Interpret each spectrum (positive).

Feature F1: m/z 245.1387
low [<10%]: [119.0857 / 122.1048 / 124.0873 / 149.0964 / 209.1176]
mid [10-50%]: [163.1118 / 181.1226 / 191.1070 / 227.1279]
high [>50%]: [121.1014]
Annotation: Likely formula C12H20O5 ([M+H]+, ion C12H21O5+). Eluted at 2.6 min.
Peaks: 227.1279 = C12H19O4+ (H2O lost) | 209.1176 = C12H17O3+ (2 H2O lost) | 191.1070 = C12H15O2+ (3 H2O lost) | 181.1226 = C11H17O2+ (CH2O2 + H2O lost) | 163.1118 = C11H15O+ (CH6O4 lost) | 149.0964 = C10H13O+ (C2H8O4 lost) | 121.1014 = C9H13+ (C3H8O5 lost) | 119.0857 = C9H11+ (C3H10O5 lost)

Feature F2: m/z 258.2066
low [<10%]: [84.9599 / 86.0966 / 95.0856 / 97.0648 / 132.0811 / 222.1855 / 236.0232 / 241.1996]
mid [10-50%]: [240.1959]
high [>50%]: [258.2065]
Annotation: Ion formula C14H28NO3+; adduct and structure open. Eluted at 2.6 min.
Peaks: 258.2065 = precursor | 240.1959 = C14H26NO2+ (H2O lost) | 222.1855 = C14H24NO+ (2 H2O lost) | 132.0811 = C9H10N+ (C5H18O3 lost) | 97.0648 = C6H9O+ (C8H19NO2 lost) | 95.0856 = C7H11+ (C7H17NO3 lost) | 86.0966 = C5H12N+ (C9H16O3 lost)

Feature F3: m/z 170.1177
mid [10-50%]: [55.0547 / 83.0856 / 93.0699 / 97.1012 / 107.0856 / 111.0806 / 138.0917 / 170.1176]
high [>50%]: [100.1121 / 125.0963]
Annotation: Ion formula C9H16NO2+; adduct and structure open. Eluted at 2.5 min.
Peaks: 170.1176 = precursor | 138.0917 = C8H12NO+ (CH4O lost) | 125.0963 = C8H13O+ (CH3NO lost) | 111.0806 = C7H11O+ (C2H5NO lost) | 107.0856 = C8H11+ (CH5NO2 lost) | 100.1121 = C6H14N+ (C3H2O2 lost) | 97.1012 = C7H13+ (C2H3NO2 lost) | 93.0699 = C7H9+ (C2H7NO2 lost) | 83.0856 = C6H11+ (C3H5NO2 lost) | 55.0547 = C4H7+ (C5H9NO2 lost)

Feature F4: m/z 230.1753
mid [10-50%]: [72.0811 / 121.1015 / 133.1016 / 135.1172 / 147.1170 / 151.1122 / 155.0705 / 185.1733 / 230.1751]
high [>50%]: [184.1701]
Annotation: Ion formula C12H24NO3+; adduct and structure open. Eluted at 2.6 min.
Peaks: 230.1751 = precursor | 184.1701 = C11H22NO+ (CH2O2 lost) | 151.1122 = C10H15O+ (C2H9NO2 lost) | 147.1170 = C11H15+ (CH9NO3 lost) | 135.1172 = C10H15+ (C2H9NO3 lost) | 133.1016 = C10H13+ (C2H11NO3 lost) | 121.1015 = C9H13+ (C3H11NO3 lost) | 72.0811 = C4H10N+ (C8H14O3 lost)

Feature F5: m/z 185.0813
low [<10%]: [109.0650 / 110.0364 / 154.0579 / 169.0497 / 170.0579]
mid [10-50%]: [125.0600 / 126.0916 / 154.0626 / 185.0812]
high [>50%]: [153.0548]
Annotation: Likely formula C9H12O4 ([M+H]+, ion C9H13O4+). Eluted at 2.6 min.
Possible structures for C9H12O4 [M+H]+ (probability): 2,4,5-trimethoxyphenol, COc1cc(OC)c(OC)cc1O, p=0.20 | 3,4,5-Trimethoxyphenol, COc1cc(O)cc(OC)c1OC, p=0.08 | not listed, p=0.72
Peaks: 185.0812 = precursor | 169.0497 = C8H9O4+ (CH4 lost) | 154.0626 = C8H10O3+• | 153.0548 = C8H9O3+ (CH4O lost) | 125.0600 = C7H9O2+ (C2H4O2 lost)

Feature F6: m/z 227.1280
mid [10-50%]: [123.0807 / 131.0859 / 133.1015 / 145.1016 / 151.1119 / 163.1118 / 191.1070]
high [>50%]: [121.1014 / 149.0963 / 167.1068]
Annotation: Ion formula C12H19O4+; adduct and structure open. Eluted at 2.6 min.
Peaks: 191.1070 = C12H15O2+ (2 H2O lost) | 167.1068 = C10H15O2+ (C2H4O2 lost) | 163.1118 = C11H15O+ (CH2O2 + H2O lost) | 151.1119 = C10H15O+ (C2H4O3 lost) | 149.0963 = C10H13O+ (C2H6O3 lost) | 145.1016 = C11H13+ (CH6O4 lost) | 133.1015 = C10H13+ (C2H6O4 lost) | 131.0859 = C10H11+ (C2H8O4 lost) | 123.0807 = C8H11O+ (C4H8O3 lost) | 121.1014 = C9H13+ (C3H6O4 lost)

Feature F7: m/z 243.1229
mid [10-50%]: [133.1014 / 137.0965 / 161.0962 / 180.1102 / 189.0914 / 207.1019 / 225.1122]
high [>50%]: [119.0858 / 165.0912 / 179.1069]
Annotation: Ion formula C12H19O5+; adduct and structure open. Eluted at 2.6 min.
Peaks: 225.1122 = C12H17O4+ (H2O lost) | 207.1019 = C12H15O3+ (2 H2O lost) | 189.0914 = C12H13O2+ (3 H2O lost) | 179.1069 = C11H15O2+ (CH2O2 + H2O lost) | 165.0912 = C10H13O2+ (C2H6O3 lost) | 161.0962 = C11H13O+ (CH6O4 lost) | 137.0965 = C9H13O+ (C3H6O4 lost) | 133.1014 = C10H13+ (C2H6O5 lost) | 119.0858 = C9H11+ (C3H8O5 lost)

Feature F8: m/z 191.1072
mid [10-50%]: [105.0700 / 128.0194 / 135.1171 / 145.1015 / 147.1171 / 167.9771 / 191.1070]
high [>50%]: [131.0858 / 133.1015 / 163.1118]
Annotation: Ion formula C12H15O2+; adduct and structure open. Eluted at 2.6 min.
Peaks: 191.1070 = precursor | 163.1118 = C11H15O+ (CO lost) | 147.1171 = C11H15+ (CO2 lost) | 145.1015 = C11H13+ (CH2O2 lost) | 135.1171 = C10H15+ (C2O2 lost) | 133.1015 = C10H13+ (C2H2O2 lost) | 131.0858 = C10H11+ (C2H4O2 lost) | 105.0700 = C8H9+ (C4H6O2 lost)
